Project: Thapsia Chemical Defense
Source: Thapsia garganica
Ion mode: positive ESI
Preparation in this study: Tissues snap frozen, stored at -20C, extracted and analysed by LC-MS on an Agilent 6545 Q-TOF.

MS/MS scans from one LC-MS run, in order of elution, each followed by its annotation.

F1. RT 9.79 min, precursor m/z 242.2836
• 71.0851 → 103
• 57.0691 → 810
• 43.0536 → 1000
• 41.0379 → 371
Ion formula C16H36N+; adduct and structure open. Likely class: Organonitrogen compounds.
Fragment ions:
- 71.0851 = C5H11+
- 57.0691 = C4H9+
- 43.0536 = C3H7+
- 41.0379 = C3H5+

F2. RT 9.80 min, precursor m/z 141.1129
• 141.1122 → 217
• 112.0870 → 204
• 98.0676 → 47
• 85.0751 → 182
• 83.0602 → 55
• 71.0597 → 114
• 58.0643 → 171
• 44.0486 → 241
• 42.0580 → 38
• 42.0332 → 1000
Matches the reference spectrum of Methenamine. Formula C6H12N4, ion [M+H]+, structure N12CN3CN(C1)CN(C3)C2. (Triazinanes).
Fragment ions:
- 141.1122 = precursor
- 112.0870 = C5H10N3+
- 85.0751 = C4H9N2+
- 83.0602 = C4H7N2+
- 71.0597 = C3H7N2+
- 58.0643 = C3H8N+
- 44.0486 = C2H6N+
- 42.0332 = C2H4N+

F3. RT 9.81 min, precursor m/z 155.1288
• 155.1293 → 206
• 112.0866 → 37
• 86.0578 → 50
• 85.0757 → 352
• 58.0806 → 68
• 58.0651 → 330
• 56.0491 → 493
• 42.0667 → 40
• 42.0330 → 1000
Likely formula C7H14N4 ([M+H]+, ion C7H15N4+).
Fragment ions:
- 155.1293 = precursor
- 85.0757 = C4H9N2+
- 58.0651 = C3H8N+
- 56.0491 = C3H6N+
- 42.0330 = C2H4N+
Candidates, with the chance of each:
- 1,3,6,8-tetrazatricyclo[4.3.1.13,8]undecane, C1CN2CN3CN1CN(C2)C3 as [M+H]+ (0.23)
- 2-methyl-1,3,5,7-tetrazatricyclo[3.3.1.13,7]decane, CC1N2CN3CN(C2)CN1C3 as [M+H]+ (0.08)
- 1-methyl-3,5,7-triaza-1-azoniatricyclo[3.3.1.13,7]decane, C[N+]12CN3CN(CN(C3)C1)C2 as [M]+ (0.07)
- none of these (0.62)

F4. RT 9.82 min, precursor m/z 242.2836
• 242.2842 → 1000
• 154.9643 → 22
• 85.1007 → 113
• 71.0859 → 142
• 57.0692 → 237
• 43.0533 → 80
Ion formula C16H36N+; adduct and structure open. Likely class: Organonitrogen compounds.
Fragment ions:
- 242.2842 = precursor
- 85.1007 = C6H13+
- 71.0859 = C5H11+
- 57.0692 = C4H9+
- 43.0533 = C3H7+

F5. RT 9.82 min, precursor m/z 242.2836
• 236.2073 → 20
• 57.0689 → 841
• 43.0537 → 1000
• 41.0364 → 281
Ion formula C16H36N+; adduct and structure open. Likely class: Organonitrogen compounds.
Fragment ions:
- 57.0689 = C4H9+
- 43.0537 = C3H7+

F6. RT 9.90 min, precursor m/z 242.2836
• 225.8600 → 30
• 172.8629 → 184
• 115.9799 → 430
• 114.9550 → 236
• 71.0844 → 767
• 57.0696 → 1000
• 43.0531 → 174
Ion formula C16H36N+; adduct and structure open. Likely class: Organonitrogen compounds.
Fragment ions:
- 71.0844 = C5H11+
- 57.0696 = C4H9+
- 43.0531 = C3H7+
